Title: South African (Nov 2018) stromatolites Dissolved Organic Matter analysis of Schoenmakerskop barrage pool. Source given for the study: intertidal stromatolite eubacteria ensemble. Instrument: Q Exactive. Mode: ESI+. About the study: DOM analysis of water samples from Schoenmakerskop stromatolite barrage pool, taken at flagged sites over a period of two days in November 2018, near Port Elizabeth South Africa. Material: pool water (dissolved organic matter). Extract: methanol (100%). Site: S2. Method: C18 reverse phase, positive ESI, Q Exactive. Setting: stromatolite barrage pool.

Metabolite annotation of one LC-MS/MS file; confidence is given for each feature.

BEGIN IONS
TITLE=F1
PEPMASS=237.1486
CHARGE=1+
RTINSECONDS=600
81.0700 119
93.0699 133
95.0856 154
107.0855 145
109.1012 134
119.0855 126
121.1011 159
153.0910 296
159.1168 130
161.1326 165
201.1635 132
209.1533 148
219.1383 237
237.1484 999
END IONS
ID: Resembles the [M+H]+ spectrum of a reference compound (CC1=C(CCC(C)CC(=O)O)C2(C)CCCC(C)(C)C2C(=O)C1, m/z 321.2424); the precursor differs by -C6H12. That gives C14H20O3 ([M+H]+). The formula is firmer than the structure.
Annotated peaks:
81.0700: C6H9+
93.0699: C7H9+
95.0856: C7H11+
107.0855: C8H11+
109.1012: C8H13+
119.0855: C9H11+
121.1011: C9H13+
159.1168: C12H15+ (C2H6O3 lost)
161.1326: C12H17+ (C2H4O3 lost)
219.1383: C14H19O2+ (H2O lost)
237.1484: precursor

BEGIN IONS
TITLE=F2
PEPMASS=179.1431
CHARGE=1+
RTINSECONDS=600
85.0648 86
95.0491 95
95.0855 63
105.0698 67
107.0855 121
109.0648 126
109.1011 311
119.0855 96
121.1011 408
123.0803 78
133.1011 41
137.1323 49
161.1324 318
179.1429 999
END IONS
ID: The ion is C12H19O+. Estimated probability 1.00.
Annotated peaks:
85.0648: C5H9O+ (C7H10 lost)
95.0491: C6H7O+ (C6H12 lost)
95.0855: C7H11+ (C5H8O lost)
105.0698: C8H9+ (C4H10O lost)
107.0855: C8H11+ (C4H8O lost)
109.0648: C7H9O+ (C5H10 lost)
109.1011: C8H13+ (C4H6O lost)
119.0855: C9H11+ (C3H8O lost)
121.1011: C9H13+ (C3H6O lost)
123.0803: C8H11O+ (C4H8 lost)
133.1011: C10H13+ (C2H6O lost)
137.1323: C10H17+ (C2H2O lost)
161.1324: C12H17+ (H2O lost)
179.1429: precursor

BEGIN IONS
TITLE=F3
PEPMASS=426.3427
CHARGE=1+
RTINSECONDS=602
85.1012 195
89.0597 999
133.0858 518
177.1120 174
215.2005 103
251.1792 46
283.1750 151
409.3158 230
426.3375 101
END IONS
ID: Likely formula C21H44O7 ([M+NH4]+, ion C21H48NO7+). Class: Organooxygen compounds. Estimated probability 0.99.
Chance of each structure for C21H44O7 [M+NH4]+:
CCCCCCCCCOCCOCCOCCOCCOCCOCCO, p=0.49
not listed, p=0.51
Annotated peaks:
85.1012: C6H13+
89.0597: C4H9O2+
133.0858: C6H13O3+
177.1120: C8H17O4+
215.2005: C13H27O2+
283.1750: C12H27O7+
409.3158: C21H45O7+ (NH3 lost)
426.3375: precursor

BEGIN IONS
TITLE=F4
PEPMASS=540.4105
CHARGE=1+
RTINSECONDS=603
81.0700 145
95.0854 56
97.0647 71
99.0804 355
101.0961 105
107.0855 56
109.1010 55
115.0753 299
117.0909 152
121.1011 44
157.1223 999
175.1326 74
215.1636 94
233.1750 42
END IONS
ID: Likely formula C27H54O9 ([M+NH4]+, ion C27H58NO9+). Class: Organooxygen compounds. Estimated probability 0.94.
Chance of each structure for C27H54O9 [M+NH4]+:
C=CCOCC(C)OCC(C)OCC(C)OCC(C)OCC(C)OCC(C)OCC(C)OCC(C)O (in silico), p=0.20
not listed, p=0.80
Annotated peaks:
81.0700: C6H9+
95.0854: C7H11+
97.0647: C6H9O+
99.0804: C6H11O+
101.0961: C6H13O+
107.0855: C8H11+
109.1010: C8H13+
115.0753: C6H11O2+
117.0909: C6H13O2+
121.1011: C9H13+
157.1223: C9H17O2+
175.1326: C9H19O3+
215.1636: C12H23O3+
233.1750: C12H25O4+

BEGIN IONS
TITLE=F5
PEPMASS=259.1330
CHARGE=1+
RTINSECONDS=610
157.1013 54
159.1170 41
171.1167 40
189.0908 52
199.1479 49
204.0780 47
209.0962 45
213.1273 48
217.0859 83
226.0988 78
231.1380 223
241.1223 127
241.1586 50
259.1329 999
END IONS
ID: The ion is C16H19O3+. Estimated probability 1.00.
Annotated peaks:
157.1013: C12H13+
159.1170: C12H15+
171.1167: C13H15+ (C3H4O3 lost)
189.0908: C12H13O2+ (C4H6O lost)
204.0780: C12H12O3+•
209.0962: C15H13O+ (CH6O2 lost)
213.1273: C15H17O+ (CH2O2 lost)
217.0859: C13H13O3+ (C3H6 lost)
226.0988: C15H14O2+•
231.1380: C15H19O2+ (CO lost)
241.1223: C16H17O2+ (H2O lost)
259.1329: precursor

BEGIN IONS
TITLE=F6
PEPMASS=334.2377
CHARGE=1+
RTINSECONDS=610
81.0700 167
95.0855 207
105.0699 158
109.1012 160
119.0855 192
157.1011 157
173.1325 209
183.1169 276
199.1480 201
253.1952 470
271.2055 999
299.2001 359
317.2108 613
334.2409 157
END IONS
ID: Likely formula C20H28O3 ([M+NH4]+, ion C20H32NO3+). Estimated probability 0.90.
Annotated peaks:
81.0700: C6H9+
95.0855: C7H11+
105.0699: C8H9+
109.1012: C8H13+
119.0855: C9H11+
157.1011: C12H13+
173.1325: C13H17+
183.1169: C14H15+
199.1480: C15H19+
253.1952: C19H25+ (CH7NO3 lost)
271.2055: C19H27O+ (CH5NO2 lost)
299.2001: C20H27O2+ (H2O + NH3 lost)
317.2108: C20H29O3+ (NH3 lost)
334.2409: precursor

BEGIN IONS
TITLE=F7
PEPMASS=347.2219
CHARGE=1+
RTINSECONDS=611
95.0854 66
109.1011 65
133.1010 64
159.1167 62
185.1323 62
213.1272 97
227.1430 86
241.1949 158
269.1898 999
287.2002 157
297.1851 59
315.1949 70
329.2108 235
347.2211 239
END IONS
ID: The ion is C21H31O4+. Class: Prenol lipids. Estimated probability 1.00.
Annotated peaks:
95.0854: C7H11+
109.1011: C8H13+
133.1010: C10H13+
159.1167: C12H15+
185.1323: C14H17+
213.1272: C15H17O+
227.1430: C16H19O+
241.1949: C18H25+
269.1898: C19H25O+ (C2H6O3 lost)
287.2002: C19H27O2+ (C2H4O2 lost)
297.1851: C20H25O2+ (CH6O2 lost)
315.1949: C20H27O3+ (CH4O lost)
329.2108: C21H29O3+ (H2O lost)
347.2211: precursor

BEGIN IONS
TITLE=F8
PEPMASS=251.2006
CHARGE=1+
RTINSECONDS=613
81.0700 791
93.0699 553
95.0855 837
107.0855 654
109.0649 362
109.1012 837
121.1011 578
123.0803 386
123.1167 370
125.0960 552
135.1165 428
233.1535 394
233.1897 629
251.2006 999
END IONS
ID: The ion is C16H27O2+. Estimated probability 1.00.
Annotated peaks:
81.0700: C6H9+
93.0699: C7H9+
95.0855: C7H11+
107.0855: C8H11+
109.0649: C7H9O+
109.1012: C8H13+
121.1011: C9H13+
123.0803: C8H11O+
123.1167: C9H15+
125.0960: C8H13O+
135.1165: C10H15+
233.1897: C16H25O+ (H2O lost)
251.2006: precursor

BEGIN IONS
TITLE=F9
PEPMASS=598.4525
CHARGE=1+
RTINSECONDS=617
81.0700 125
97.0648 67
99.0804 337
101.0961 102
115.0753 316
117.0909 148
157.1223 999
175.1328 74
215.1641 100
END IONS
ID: Likely formula C30H60O10 ([M+NH4]+, ion C30H64NO10+). Class: Organooxygen compounds. Estimated probability 0.90.
Chance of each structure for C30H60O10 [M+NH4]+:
C=CCOCC(C)OCC(C)OCC(C)OCC(C)OCC(C)OCC(C)OCC(C)OCC(C)OCC(C)O (in silico), p=0.16
C=CCOC(C)COC(C)COC(C)COC(C)COC(C)COC(C)COC(C)COC(C)COC(C)CO (in silico), p=0.04
1,5,9,13,17,21,25,29,33,37-decaoxacyclotetracontane, C1COCCCOCCCOCCCOCCCOCCCOCCCOCCCOCCCOCCCOC1, p=0.03
not listed, p=0.77
Annotated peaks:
81.0700: C6H9+
97.0648: C6H9O+
99.0804: C6H11O+
101.0961: C6H13O+
115.0753: C6H11O2+
117.0909: C6H13O2+
157.1223: C9H17O2+
175.1328: C9H19O3+
215.1641: C12H23O3+

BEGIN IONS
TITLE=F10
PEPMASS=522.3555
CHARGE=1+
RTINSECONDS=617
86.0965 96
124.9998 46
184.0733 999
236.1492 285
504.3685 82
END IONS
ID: The ion is C26H53NO7P+. Class: Glycerophospholipids. Estimated probability 1.00.
Annotated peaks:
86.0965: C5H12N+
124.9998: C2H6O4P+
184.0733: C5H15NO4P+

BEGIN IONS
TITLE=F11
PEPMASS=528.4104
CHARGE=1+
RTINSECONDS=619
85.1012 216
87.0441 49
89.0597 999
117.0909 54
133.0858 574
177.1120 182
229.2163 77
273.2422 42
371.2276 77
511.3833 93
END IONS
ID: Likely formula C26H54O9 ([M+NH4]+, ion C26H58NO9+). Class: Organooxygen compounds. Estimated probability 1.00.
Chance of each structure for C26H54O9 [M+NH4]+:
CCCCCCCCCCOCCOCCOCCOCCOCCOCCOCCOCCO, p=0.46
CC(C)CCCCCCCOCCOCCOCCOCCOCCOCCOCCOCCO, p=0.05
not listed, p=0.49
Annotated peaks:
85.1012: C6H13+
87.0441: C4H7O2+
89.0597: C4H9O2+
117.0909: C6H13O2+
133.0858: C6H13O3+
177.1120: C8H17O4+
229.2163: C14H29O2+
273.2422: C16H33O3+
371.2276: C16H35O9+
511.3833: C26H55O9+ (NH3 lost)

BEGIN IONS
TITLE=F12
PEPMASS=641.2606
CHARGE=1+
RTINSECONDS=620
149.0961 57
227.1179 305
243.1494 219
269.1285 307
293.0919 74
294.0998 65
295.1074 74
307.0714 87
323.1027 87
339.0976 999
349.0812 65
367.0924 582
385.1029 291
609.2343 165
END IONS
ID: Likely formula C35H36N4O8 ([M+H]+, ion C35H37N4O8+). Class: Tetrapyrroles and derivatives. Estimated probability 0.99.
Annotated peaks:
149.0961: C10H13O+
227.1179: C14H15N2O+
243.1494: C15H19N2O+
269.1285: C16H17N2O2+
293.0919: C17H13N2O3+
295.1074: C17H15N2O3+
307.0714: C17H11N2O4+
323.1027: C18H15N2O4+
339.0976: C18H15N2O5+
349.0812: C19H13N2O5+
367.0924: C19H15N2O6+
385.1029: C19H17N2O7+
609.2343: C34H33N4O7+ (CH4O lost)

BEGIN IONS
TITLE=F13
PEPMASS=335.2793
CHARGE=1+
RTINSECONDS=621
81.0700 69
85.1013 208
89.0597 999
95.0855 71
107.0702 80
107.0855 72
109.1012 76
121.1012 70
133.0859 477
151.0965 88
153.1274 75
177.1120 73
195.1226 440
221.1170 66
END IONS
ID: Likely formula C18H38O5 ([M+H]+, ion C18H39O5+). Class: Organooxygen compounds. Estimated probability 0.95.
Chance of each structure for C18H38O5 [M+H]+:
2-[2-[2-(2-decoxyethoxy)ethoxy]ethoxy]ethanol, CCCCCCCCCCOCCOCCOCCOCCO, p=0.30
2-[2-[2-[2-(3-methylnonoxy)ethoxy]ethoxy]ethoxy]ethanol, CCCCCCC(C)CCOCCOCCOCCOCCO, p=0.07
2-[2-[2-[2-(8-methylnonoxy)ethoxy]ethoxy]ethoxy]ethanol, CC(C)CCCCCCCOCCOCCOCCOCCO, p=0.06
2-[2-[2-[2-(7-methylnonoxy)ethoxy]ethoxy]ethoxy]ethanol, CCC(C)CCCCCCOCCOCCOCCOCCO, p=0.03
not listed, p=0.54
Annotated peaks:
81.0700: C6H9+
85.1013: C6H13+
95.0855: C7H11+
107.0702: C4H11O3+
107.0855: C8H11+
109.1012: C8H13+
121.1012: C9H13+
151.0965: C6H15O4+
153.1274: C10H17O+
195.1226: C8H19O5+

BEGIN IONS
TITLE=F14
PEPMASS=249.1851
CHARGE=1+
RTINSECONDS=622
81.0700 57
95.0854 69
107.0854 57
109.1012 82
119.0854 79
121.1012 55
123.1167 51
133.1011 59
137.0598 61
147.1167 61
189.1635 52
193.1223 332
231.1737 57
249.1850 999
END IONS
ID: The ion is C16H25O2+. Estimated probability 0.99.
Annotated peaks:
81.0700: C6H9+
95.0854: C7H11+
107.0854: C8H11+
109.1012: C8H13+
119.0854: C9H11+
121.1012: C9H13+
123.1167: C9H15+
133.1011: C10H13+
137.0598: C8H9O2+
147.1167: C11H15+
189.1635: C14H21+ (C2H4O2 lost)
193.1223: C12H17O2+ (C4H8 lost)
231.1737: C16H23O+ (H2O lost)
249.1850: precursor

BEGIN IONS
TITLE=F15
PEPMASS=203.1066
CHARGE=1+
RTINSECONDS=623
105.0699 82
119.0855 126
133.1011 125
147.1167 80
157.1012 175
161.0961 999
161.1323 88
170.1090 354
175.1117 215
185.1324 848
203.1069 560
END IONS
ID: The ion is C13H15O2+. Estimated probability 1.00.
Annotated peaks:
105.0699: C8H9+ (C5H6O2 lost)
119.0855: C9H11+ (C4H4O2 lost)
133.1011: C10H13+ (C3H2O2 lost)
147.1167: C11H15+ (C2O2 lost)
157.1012: C12H13+ (CH2O2 lost)
161.0961: C11H13O+ (C2H2O lost)
175.1117: C12H15O+ (CO lost)
203.1069: precursor

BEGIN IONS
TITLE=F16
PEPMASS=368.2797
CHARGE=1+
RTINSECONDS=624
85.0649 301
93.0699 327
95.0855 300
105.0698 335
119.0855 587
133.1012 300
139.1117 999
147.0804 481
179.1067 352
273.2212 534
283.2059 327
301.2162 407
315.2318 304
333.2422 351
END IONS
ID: The ion is C21H38NO4+. Estimated probability 0.99.
Annotated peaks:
85.0649: C5H9O+
93.0699: C7H9+
95.0855: C7H11+
105.0698: C8H9+
119.0855: C9H11+
133.1012: C10H13+
139.1117: C9H15O+
147.0804: C10H11O+
179.1067: C11H15O2+
273.2212: C19H29O+ (C2H9NO3 lost)
283.2059: C20H27O+ (CH11NO3 lost)
301.2162: C20H29O2+ (CH9NO2 lost)
315.2318: C21H31O2+ (2 H2O + NH3 lost)
333.2422: C21H33O3+ (H2O + NH3 lost)

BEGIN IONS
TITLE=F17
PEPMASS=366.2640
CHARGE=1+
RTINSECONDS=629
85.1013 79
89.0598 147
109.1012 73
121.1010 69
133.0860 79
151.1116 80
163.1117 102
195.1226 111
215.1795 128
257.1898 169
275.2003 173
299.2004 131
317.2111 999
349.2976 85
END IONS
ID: Likely formula C21H32O4 ([M+NH4]+, ion C21H36NO4+). Estimated probability 0.98.
Annotated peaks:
85.1013: C6H13+
109.1012: C8H13+
121.1010: C9H13+
151.1116: C10H15O+
163.1117: C11H15O+
215.1795: C16H23+
257.1898: C18H25O+
275.2003: C18H27O2+ (C3H9NO2 lost)
299.2004: C20H27O2+ (CH9NO2 lost)
317.2111: C20H29O3+ (CH7NO lost)

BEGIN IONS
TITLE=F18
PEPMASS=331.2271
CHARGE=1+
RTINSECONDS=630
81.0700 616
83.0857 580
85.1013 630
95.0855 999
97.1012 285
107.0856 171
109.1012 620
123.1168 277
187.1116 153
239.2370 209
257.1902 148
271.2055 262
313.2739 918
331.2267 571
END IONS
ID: The ion is C21H31O3+. Estimated probability 1.00.
Annotated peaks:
81.0700: C6H9+
83.0857: C6H11+
85.1013: C6H13+
95.0855: C7H11+
97.1012: C7H13+
107.0856: C8H11+
109.1012: C8H13+
123.1168: C9H15+
187.1116: C13H15O+
257.1902: C18H25O+ (C3H6O2 lost)
271.2055: C19H27O+ (C2H4O2 lost)
331.2267: precursor

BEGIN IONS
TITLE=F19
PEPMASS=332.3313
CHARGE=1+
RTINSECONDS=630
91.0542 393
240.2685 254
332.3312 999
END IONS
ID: The ion is C23H42N+. Class: Benzene and substituted derivatives. Estimated probability 1.00.
Annotated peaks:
91.0542: C7H7+
240.2685: C16H34N+ (C7H8 lost)
332.3312: precursor

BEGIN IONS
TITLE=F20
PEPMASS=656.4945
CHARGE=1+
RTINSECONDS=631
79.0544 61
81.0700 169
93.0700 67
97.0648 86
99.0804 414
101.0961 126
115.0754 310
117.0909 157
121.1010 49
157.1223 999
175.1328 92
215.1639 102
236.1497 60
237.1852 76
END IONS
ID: Likely formula C33H66O11 ([M+NH4]+, ion C33H70NO11+). Estimated probability 0.93.
Chance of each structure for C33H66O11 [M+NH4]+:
C=CCOCC(C)OCC(C)OCC(C)OCC(C)OCC(C)OCC(C)OCC(C)OCC(C)OCC(C)OCC(C)O (in silico), p=0.07
C=CCOC(C)COC(C)COC(C)COC(C)COC(C)COC(C)COC(C)COC(C)COC(C)COC(C)CO (in silico), p=0.04
not listed, p=0.89
Annotated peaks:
79.0544: C6H7+
81.0700: C6H9+
93.0700: C7H9+
97.0648: C6H9O+
99.0804: C6H11O+
101.0961: C6H13O+
115.0754: C6H11O2+
117.0909: C6H13O2+
121.1010: C9H13+
157.1223: C9H17O2+
175.1328: C9H19O3+
215.1639: C12H23O3+
236.1497: C10H22NO5+
237.1852: C15H25O2+

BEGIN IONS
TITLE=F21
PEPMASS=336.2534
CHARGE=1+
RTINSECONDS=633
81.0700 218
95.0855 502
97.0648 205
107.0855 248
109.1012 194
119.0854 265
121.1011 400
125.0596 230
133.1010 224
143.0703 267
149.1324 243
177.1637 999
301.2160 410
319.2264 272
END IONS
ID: The ion is C20H34NO3+. Estimated probability 1.00.
Annotated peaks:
81.0700: C6H9+
95.0855: C7H11+
97.0648: C6H9O+
107.0855: C8H11+
109.1012: C8H13+
119.0854: C9H11+
121.1011: C9H13+
125.0596: C7H9O2+
133.1010: C10H13+
143.0703: C7H11O3+
149.1324: C11H17+
177.1637: C13H21+
301.2160: C20H29O2+ (H2O + NH3 lost)
319.2264: C20H31O3+ (NH3 lost)

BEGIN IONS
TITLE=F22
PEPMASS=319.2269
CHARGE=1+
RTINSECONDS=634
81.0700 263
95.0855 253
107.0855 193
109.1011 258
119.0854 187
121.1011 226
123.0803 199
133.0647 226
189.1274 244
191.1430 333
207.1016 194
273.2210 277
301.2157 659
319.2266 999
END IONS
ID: The ion is C20H31O3+. Estimated probability 1.00. Possibly an in-source product of F21.
Annotated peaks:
81.0700: C6H9+
95.0855: C7H11+
107.0855: C8H11+
109.1011: C8H13+
119.0854: C9H11+
121.1011: C9H13+
123.0803: C8H11O+
133.0647: C9H9O+
189.1274: C13H17O+
191.1430: C13H19O+
207.1016: C12H15O3+
273.2210: C19H29O+ (CH2O2 lost)
301.2157: C20H29O2+ (H2O lost)
319.2266: precursor

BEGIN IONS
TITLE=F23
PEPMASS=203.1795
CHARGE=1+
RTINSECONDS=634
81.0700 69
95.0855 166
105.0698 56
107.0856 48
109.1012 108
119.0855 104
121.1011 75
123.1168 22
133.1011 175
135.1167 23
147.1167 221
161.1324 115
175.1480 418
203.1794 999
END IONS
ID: The ion is C15H23+. Estimated probability 1.00.
Annotated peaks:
81.0700: C6H9+
95.0855: C7H11+
105.0698: C8H9+ (C7H14 lost)
107.0856: C8H11+ (C7H12 lost)
109.1012: C8H13+ (C7H10 lost)
119.0855: C9H11+ (C6H12 lost)
121.1011: C9H13+ (C6H10 lost)
123.1168: C9H15+ (C6H8 lost)
133.1011: C10H13+ (C5H10 lost)
135.1167: C10H15+ (C5H8 lost)
147.1167: C11H15+ (C4H8 lost)
161.1324: C12H17+ (C3H6 lost)
175.1480: C13H19+ (C2H4 lost)
203.1794: precursor

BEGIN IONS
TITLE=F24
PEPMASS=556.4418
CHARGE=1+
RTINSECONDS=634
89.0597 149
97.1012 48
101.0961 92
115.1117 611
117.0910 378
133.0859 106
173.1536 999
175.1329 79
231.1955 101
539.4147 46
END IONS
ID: Likely formula C28H58O9 ([M+NH4]+, ion C28H62NO9+). Class: Organooxygen compounds. Estimated probability 0.97.
Chance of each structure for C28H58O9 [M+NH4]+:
CCCCOCC(C)OCC(C)OCC(C)OCC(C)OCC(C)OCC(C)OCC(C)OCC(C)O, p=0.26
CCCCOC(C)COC(C)COC(C)COC(C)COC(C)COC(C)COC(C)COC(C)CO, p=0.06
not listed, p=0.68
Annotated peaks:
89.0597: C4H9O2+
97.1012: C7H13+
101.0961: C6H13O+
115.1117: C7H15O+
117.0910: C6H13O2+
133.0859: C6H13O3+
173.1536: C10H21O2+
175.1329: C9H19O3+
231.1955: C13H27O3+
539.4147: C28H59O9+ (NH3 lost)

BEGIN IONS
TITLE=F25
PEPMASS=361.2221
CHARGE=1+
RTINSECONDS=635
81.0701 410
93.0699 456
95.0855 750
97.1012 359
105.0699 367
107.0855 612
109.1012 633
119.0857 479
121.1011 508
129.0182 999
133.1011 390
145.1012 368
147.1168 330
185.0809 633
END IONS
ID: Likely formula C18H32O7 ([M+H]+, ion C18H33O7+). Estimated probability 0.93.
Annotated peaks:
81.0701: C6H9+
93.0699: C7H9+
95.0855: C7H11+
97.1012: C7H13+
105.0699: C8H9+
107.0855: C8H11+
109.1012: C8H13+
119.0857: C9H11+
121.1011: C9H13+
129.0182: C5H5O4+
133.1011: C10H13+
145.1012: C11H13+
147.1168: C11H15+
185.0809: C9H13O4+

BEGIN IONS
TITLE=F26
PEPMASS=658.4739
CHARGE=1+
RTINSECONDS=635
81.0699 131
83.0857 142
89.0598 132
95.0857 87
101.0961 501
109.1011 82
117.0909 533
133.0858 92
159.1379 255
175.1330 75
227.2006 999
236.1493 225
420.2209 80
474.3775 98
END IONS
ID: The ion is C32H68NO12+. Estimated probability 0.98.
Annotated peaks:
81.0699: C6H9+
83.0857: C6H11+
89.0598: C4H9O2+
95.0857: C7H11+
101.0961: C6H13O+
109.1011: C8H13+
117.0909: C6H13O2+
133.0858: C6H13O3+
159.1379: C9H19O2+
175.1330: C9H19O3+
227.2006: C14H27O2+
236.1493: C10H22NO5+

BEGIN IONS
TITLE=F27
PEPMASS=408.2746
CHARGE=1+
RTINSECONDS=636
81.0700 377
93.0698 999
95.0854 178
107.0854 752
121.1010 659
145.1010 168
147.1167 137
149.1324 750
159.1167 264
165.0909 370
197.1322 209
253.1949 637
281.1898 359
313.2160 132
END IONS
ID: Likely formula C23H34O5 ([M+NH4]+, ion C23H38NO5+). Estimated probability 0.98.
Annotated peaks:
81.0700: C6H9+
93.0698: C7H9+
95.0854: C7H11+
107.0854: C8H11+
121.1010: C9H13+
145.1010: C11H13+
147.1167: C11H15+
149.1324: C11H17+
159.1167: C12H15+
165.0909: C10H13O2+
197.1322: C15H17+
281.1898: C20H25O+
313.2160: C21H29O2+ (C2H9NO3 lost)

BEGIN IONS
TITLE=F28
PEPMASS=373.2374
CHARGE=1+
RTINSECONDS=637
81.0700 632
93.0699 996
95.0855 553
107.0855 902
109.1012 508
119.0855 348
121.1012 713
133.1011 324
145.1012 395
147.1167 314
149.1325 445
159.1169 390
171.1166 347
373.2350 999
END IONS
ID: The ion is C23H33O4+. Estimated probability 1.00.
Annotated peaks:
81.0700: C6H9+
93.0699: C7H9+
95.0855: C7H11+
107.0855: C8H11+
109.1012: C8H13+
119.0855: C9H11+
121.1012: C9H13+
133.1011: C10H13+
145.1012: C11H13+
147.1167: C11H15+
149.1325: C11H17+
159.1169: C12H15+
171.1166: C13H15+
373.2350: precursor

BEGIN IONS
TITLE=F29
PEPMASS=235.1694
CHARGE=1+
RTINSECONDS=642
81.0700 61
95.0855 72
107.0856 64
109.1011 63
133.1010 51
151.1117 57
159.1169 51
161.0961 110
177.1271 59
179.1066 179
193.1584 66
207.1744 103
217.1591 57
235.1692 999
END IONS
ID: The ion is C15H23O2+. Estimated probability 1.00.
Chance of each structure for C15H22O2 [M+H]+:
Valerenic acid, CC(=CC1CCC(C)C2CCC(C)=C12)C(=O)O, p=0.15
CC1(C)CCC(=O)CC2(C)CCC(C=O)=C2C1, p=0.06
not listed, p=0.79
Annotated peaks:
81.0700: C6H9+
95.0855: C7H11+
107.0856: C8H11+
109.1011: C8H13+
133.1010: C10H13+
151.1117: C10H15O+ (C5H8O lost)
159.1169: C12H15+ (C3H8O2 lost)
161.0961: C11H13O+ (C4H10O lost)
177.1271: C12H17O+ (C3H6O lost)
179.1066: C11H15O2+ (C4H8 lost)
193.1584: C13H21O+ (C2H2O lost)
207.1744: C14H23O+ (CO lost)
217.1591: C15H21O+ (H2O lost)
235.1692: precursor

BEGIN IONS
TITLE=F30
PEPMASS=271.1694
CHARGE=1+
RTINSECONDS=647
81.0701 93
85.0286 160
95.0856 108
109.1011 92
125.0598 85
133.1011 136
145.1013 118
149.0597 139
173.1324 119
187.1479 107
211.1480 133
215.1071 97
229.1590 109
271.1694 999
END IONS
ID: The ion is C18H23O2+. Estimated probability 1.00.
Annotated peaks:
81.0701: C6H9+
85.0286: C4H5O2+
95.0856: C7H11+
109.1011: C8H13+
125.0598: C7H9O2+
133.1011: C10H13+
145.1013: C11H13+
149.0597: C9H9O2+
173.1324: C13H17+ (C5H6O2 lost)
187.1479: C14H19+ (C4H4O2 lost)
211.1480: C16H19+ (C2H4O2 lost)
215.1071: C14H15O2+ (C4H8 lost)
229.1590: C16H21O+ (C2H2O lost)
271.1694: precursor

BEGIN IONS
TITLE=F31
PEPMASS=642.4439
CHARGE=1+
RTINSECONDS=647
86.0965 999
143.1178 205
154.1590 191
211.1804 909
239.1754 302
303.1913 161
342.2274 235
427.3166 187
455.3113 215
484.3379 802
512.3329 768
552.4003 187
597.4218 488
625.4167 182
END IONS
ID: Likely formula C32H56N4O8 ([M+NH4]+, ion C32H60N5O8+). Class: Peptidomimetics. Estimated probability 0.99.
Annotated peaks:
86.0965: C5H12N+
143.1178: C7H15N2O+
154.1590: C10H20N+
211.1804: C12H23N2O+
239.1754: C13H23N2O2+
303.1913: C14H27N2O5+
342.2274: C18H32NO5+
427.3166: C23H43N2O5+
455.3113: C24H43N2O6+
484.3379: C25H46N3O6+
512.3329: C26H46N3O7+
552.4003: C30H54N3O6+ (C2H6N2O2 lost)
597.4218: C31H57N4O7+ (CH3NO lost)
625.4167: C32H57N4O8+ (NH3 lost)

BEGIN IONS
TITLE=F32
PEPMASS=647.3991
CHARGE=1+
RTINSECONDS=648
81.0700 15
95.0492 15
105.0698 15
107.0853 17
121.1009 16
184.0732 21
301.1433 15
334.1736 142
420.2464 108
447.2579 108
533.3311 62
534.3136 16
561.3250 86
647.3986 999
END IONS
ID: Likely formula C32H56N4O8 ([M+Na]+, ion C32H56N4NaO8+). Class: Peptidomimetics. Another ion of the same compound would help confirm this. Estimated probability 0.93.
Annotated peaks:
81.0700: C6H9+
95.0492: C6H7O+
105.0698: C8H9+
107.0853: C8H11+
121.1009: C9H13+
184.0732: C10H11NNaO+
334.1736: C15H25N3NaO4+
420.2464: C20H35N3NaO5+
447.2579: C21H36N4NaO5+
533.3311: C26H46N4NaO6+
534.3136: C26H45N3NaO7+
561.3250: C27H46N4NaO7+ (C5H10O lost)
647.3986: precursor

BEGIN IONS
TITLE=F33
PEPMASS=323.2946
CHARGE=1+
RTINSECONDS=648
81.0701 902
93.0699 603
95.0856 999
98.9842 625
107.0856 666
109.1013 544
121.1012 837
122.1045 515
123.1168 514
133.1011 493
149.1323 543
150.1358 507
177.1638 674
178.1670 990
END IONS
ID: The ion is C21H39O2+. Estimated probability 0.99.
Annotated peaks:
81.0701: C6H9+
93.0699: C7H9+
95.0856: C7H11+
107.0856: C8H11+
109.1013: C8H13+
121.1012: C9H13+
123.1168: C9H15+
133.1011: C10H13+
149.1323: C11H17+
177.1638: C13H21+
